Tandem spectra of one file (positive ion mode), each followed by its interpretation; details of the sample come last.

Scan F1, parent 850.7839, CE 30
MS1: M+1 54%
S, over 25% at m/z 70.0300	81.0696 [C6H9+]	83.0851 [C6H11+]	92.0129	95.0853 [C7H11+]	402.3973	577.5088	579.5262	633.6903 [C44H89O+].
Interpretation: Ion formula C53H104NO6+; adduct and structure open. (p = 0.94). tR 1636 s.

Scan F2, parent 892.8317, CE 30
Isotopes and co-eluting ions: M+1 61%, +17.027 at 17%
S, over 25% at m/z 71.0854 [C5H11+]	81.0700 [C6H9+]	83.0857 [C6H11+]	85.1012 [C6H13+]	88.1120	95.0853 [C7H11+]	97.1012 [C7H13+]	102.1278	109.1011 [C8H13+]	577.5198	591.5366	593.5488 [C38H73O4+]	605.5498 [C39H73O4+]	619.5688.
M, 5 to 25% at m/z 67.0543 [C5H7+]	69.0699 [C5H9+]	93.0700 [C7H9+]	100.8949	115.8921	117.0141	121.1017 [C9H13+]	121.1135	123.1167 [C9H15+]	135.1168 [C10H15+]	137.1329 [C10H17+]	149.1327 [C11H17+]	220.7444	265.2561	697.4336.
Interpretation: Ion formula C56H110NO6+; adduct and structure open. (p = 1.00). tR 1635 s.

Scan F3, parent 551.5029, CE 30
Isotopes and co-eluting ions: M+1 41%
S, over 25% at m/z 57.0699 [C4H9+]	71.0854 [C5H11+]	81.0697 [C6H9+]	83.0852 [C6H11+]	85.1009 [C6H13+]	95.0852 [C7H11+]	109.1009 [C8H13+]	551.5034 [C35H67O4+ precursor].
M, 5 to 25% at m/z 55.0542 [C4H7+]	67.0541 [C5H7+]	69.0699 [C5H9+]	92.0122	97.1011 [C7H13+]	123.1166 [C9H15+]	239.2357 [C16H31O+].
W, up to 5% at m/z 76.9841	309.1974	349.8420	410.0557	515.3153.
Interpretation: Ion formula C35H67O4+; adduct and structure open. (p = 1.00). tR 1638 s.

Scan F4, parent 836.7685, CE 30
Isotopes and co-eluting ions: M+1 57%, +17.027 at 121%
S, over 25% at m/z 69.0695 [C5H9+]	71.0854 [C5H11+]	71.9310	83.0854 [C6H11+]	83.9979	85.1011 [C6H13+]	92.0083	95.0850 [C7H11+]	97.1009 [C7H13+]	241.2852	272.0777	292.0924	551.5027 [C35H67O4+]	563.4996	577.5077	578.5214	579.5240.
M, 5 to 25% at m/z 67.0446.
Interpretation: Lipid: TG 49:1 (C52H98O6, [M+NH4]+). Sum composition; the individual chains are not resolved. tR 1636 s.

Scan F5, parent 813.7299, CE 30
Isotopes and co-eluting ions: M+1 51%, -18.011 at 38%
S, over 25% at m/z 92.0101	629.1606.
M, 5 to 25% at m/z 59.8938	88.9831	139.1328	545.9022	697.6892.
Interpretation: Unassigned. tR 1637 s.

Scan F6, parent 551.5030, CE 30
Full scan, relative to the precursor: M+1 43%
S, over 25% at m/z 57.0698 [C4H9+]	71.0853 [C5H11+]	81.0697 [C6H9+]	85.1008 [C6H13+]	92.0105	95.0854 [C7H11+]	109.1007 [C8H13+]	551.5040 [C35H67O4+ precursor].
M, 5 to 25% at m/z 69.0696 [C5H9+]	83.0851 [C6H11+]	93.0364	239.2371 [C16H31O+]	260.7759	374.0573	483.3174.
Interpretation: Ion formula C35H67O4+; adduct and structure open. (p = 1.00). tR 1647 s.

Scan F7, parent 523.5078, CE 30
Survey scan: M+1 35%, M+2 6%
S, over 25% at m/z 57.0335 [C3H5O+]	57.0699 [C4H9+]	71.0852 [C5H11+]	85.1009 [C6H13+].
M, 5 to 25% at m/z 92.0086	99.1167 [C7H15+]	523.5045 [C34H67O3+ precursor].
Interpretation: Tentative composition C34H67O3+. (p = 0.62). tR 1637 s.

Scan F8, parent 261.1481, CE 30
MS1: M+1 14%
S, over 25% at m/z 149.0231 [C8H5O3+ (C8H16 lost)].
M, 5 to 25% at m/z 57.0699 [C4H9+]	71.0854 [C5H11+ (C11H10O3 lost)].
Interpretation: Ion formula C16H21O3+; adduct and structure open. Class: Benzene and substituted derivatives. (p = 1.00). tR 1647 s.

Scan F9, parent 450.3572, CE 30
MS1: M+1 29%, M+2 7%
S, over 25% at m/z 60.0808 [C3H10N+].
M, 5 to 25% at m/z 149.0232 [C8H5O3+].
Interpretation: Ion formula C27H48NO4+; adduct and structure open. (p = 0.97). tR 1638 s.

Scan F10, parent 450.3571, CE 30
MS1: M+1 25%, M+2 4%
S, over 25% at m/z 60.0809 [C3H10N+].
M, 5 to 25% at m/z 149.0229 [C8H5O3+].
Interpretation: Ion formula C27H48NO4+; adduct and structure open. (p = 0.97). tR 1645 s.

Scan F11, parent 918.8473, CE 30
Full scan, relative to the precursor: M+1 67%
S, over 25% at m/z 69.0697 [C5H9+]	71.0853 [C5H11+]	74.0962	81.0696 [C6H9+]	83.0854 [C6H11+]	85.1011 [C6H13+]	95.0851 [C7H11+]	97.1010 [C7H13+]	109.1010 [C8H13+]	121.1011 [C9H13+]	135.1164 [C10H15+]	619.5648 [C40H75O4+]	647.5947 [C42H79O4+].
M, 5 to 25% at m/z 67.0541 [C5H7+]	88.1120	92.0114	107.0848 [C8H11+]	111.1167 [C8H15+]	123.1167 [C9H15+]	125.1319 [C9H17+]	265.2518 [C18H33O+]	535.4691 [C34H63O4+]	549.4824	563.4980	575.4990	589.5161 [C38H69O4+]	591.5347 [C38H71O4+]	603.5313 [C39H71O4+]	605.5473 [C39H73O4+]	617.5458	631.5672	633.5764	645.5783 [C42H77O4+]	658.8031	659.5939 [C43H79O4+]	812.1984.
Interpretation: Ion formula C58H112NO6+; adduct and structure open. (p = 1.00). tR 1642 s.

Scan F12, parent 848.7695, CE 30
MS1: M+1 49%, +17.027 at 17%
S, over 25% at m/z 67.0541 [C5H7+]	69.0697 [C5H9+]	71.0854 [C5H11+]	81.0693 [C6H9+]	83.0856 [C6H11+]	85.1008 [C6H13+]	93.1036	95.0851 [C7H11+]	97.1007 [C7H13+]	109.1011 [C8H13+]	121.1012 [C9H13+]	155.9964	436.9604	451.5490	549.4777	559.1714	575.4973	576.6069 [C39H78NO+]	577.5186 [C37H69O4+].
Interpretation: Ion formula C53H102NO6+; adduct and structure open. (p = 1.00). tR 1639 s.

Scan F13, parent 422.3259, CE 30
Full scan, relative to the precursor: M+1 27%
S, over 25% at m/z 149.0231 [C8H5O3+].
M, 5 to 25% at m/z 57.0698 [C4H9+]	71.0853 [C5H11+]	102.1275	167.0339 [C8H7O4+]	290.9785.
W, up to 5% at m/z 65.0620.
Interpretation: C25H44NO4+; most likely C25H40O4 as [M+NH4]+. No structure assigned. (p = 0.94). tR 1646 s.

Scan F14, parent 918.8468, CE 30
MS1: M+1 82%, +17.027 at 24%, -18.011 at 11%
S, over 25% at m/z 69.0696 [C5H9+]	74.0962	81.0694 [C6H9+]	92.0091	95.0847 [C7H11+]	97.1007 [C7H13+]	109.1011 [C8H13+]	619.5657 [C40H75O4+]	633.5717	647.5967 [C42H79O4+]	650.4787.
M, 5 to 25% at m/z 65.9848	71.0854 [C5H11+]	83.0854 [C6H11+]	100.1120	147.9698	166.0261 [C8H6O4+•]	272.1440	347.1247	452.3599.
Interpretation: Ion formula C58H112NO6+; adduct and structure open. Class: Glycerolipids. (p = 0.90). tR 1649 s.

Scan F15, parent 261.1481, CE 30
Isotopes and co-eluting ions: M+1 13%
S, over 25% at m/z 149.0231 [C8H5O3+ (C8H16 lost)].
M, 5 to 25% at m/z 57.0699 [C4H9+]	71.0854 [C5H11+ (C11H10O3 lost)].
Interpretation: Ion formula C16H21O3+; adduct and structure open. (p = 1.00). tR 1640 s.

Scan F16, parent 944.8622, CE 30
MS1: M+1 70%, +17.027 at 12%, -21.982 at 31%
S, over 25% at m/z 67.0541 [C5H7+]	69.0699 [C5H9+]	81.0700 [C6H9+]	83.0853 [C6H11+]	88.1123	92.0105	95.0855 [C7H11+]	97.1012 [C7H13+]	109.1008 [C8H13+]	135.1163 [C10H15+]	149.1330 [C11H17+]	185.1677	561.4875 [C36H65O4+]	645.5808 [C42H77O4+]	659.5934 [C43H79O4+]	673.6116 [C44H81O4+].
Interpretation: Ion formula C60H114NO6+; adduct and structure open. Class: Glycerolipids. (p = 0.99). tR 1638 s.

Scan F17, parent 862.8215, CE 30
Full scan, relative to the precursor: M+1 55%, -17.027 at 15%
S, over 25% at m/z 69.0698 [C5H9+]	71.0853 [C5H11+]	81.0696 [C6H9+]	83.0852 [C6H11+]	85.1009 [C6H13+]	92.0122	95.0851 [C7H11+]	97.1009 [C7H13+]	111.1167 [C8H15+]	563.5407	577.5137	589.5583.
M, 5 to 25% at m/z 67.0540 [C5H7+]	83.0811	109.1011 [C8H13+]	125.1319 [C9H17+]	228.7541	235.1490	348.3148	354.3507	416.2792	501.2494	655.4473	681.0892.
Interpretation: Ion formula C55H108NO5+; adduct and structure open. (p = 1.00). tR 1639 s.

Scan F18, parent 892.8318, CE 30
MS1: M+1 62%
S, over 25% at m/z 67.0541 [C5H7+]	69.0697 [C5H9+]	71.0854 [C5H11+]	74.0961	81.0696 [C6H9+]	83.0851 [C6H11+]	85.1009 [C6H13+]	95.0850 [C7H11+]	97.1010 [C7H13+]	109.1010 [C8H13+]	121.1006 [C9H13+]	577.5177 [C37H69O4+]	591.5325 [C38H71O4+]	593.5500 [C38H73O4+]	605.5510	619.5662 [C40H75O4+].
M, 5 to 25% at m/z 65.9499	93.0696 [C7H9+]	107.0852 [C8H11+]	111.1164 [C8H15+]	123.1166 [C9H15+]	125.1324 [C9H17+]	135.1168 [C10H15+]	137.1320 [C10H17+]	149.1319 [C11H17+]	151.1474 [C11H19+]	239.2357 [C16H31O+]	253.2511 [C17H33O+]	265.2519 [C18H33O+]	535.4694 [C34H63O4+]	563.4997	565.5155	579.5264	607.5615	621.5751	633.5773.
Interpretation: Ion formula C56H110NO6+; adduct and structure open. (p = 1.00). tR 1648 s.

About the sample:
Organism: Mus musculus
Instrument: Thermo Q Exactive Orbitrap
Dose: 100 uM
Genotype: wild type
Time: 96 h
Strain: 3T3-L1
Treatment: even-chain fatty acid mix (FA 16:0, FA 16:1(9Z))
Material: differentiated adipocytes (cultured cells)
Project: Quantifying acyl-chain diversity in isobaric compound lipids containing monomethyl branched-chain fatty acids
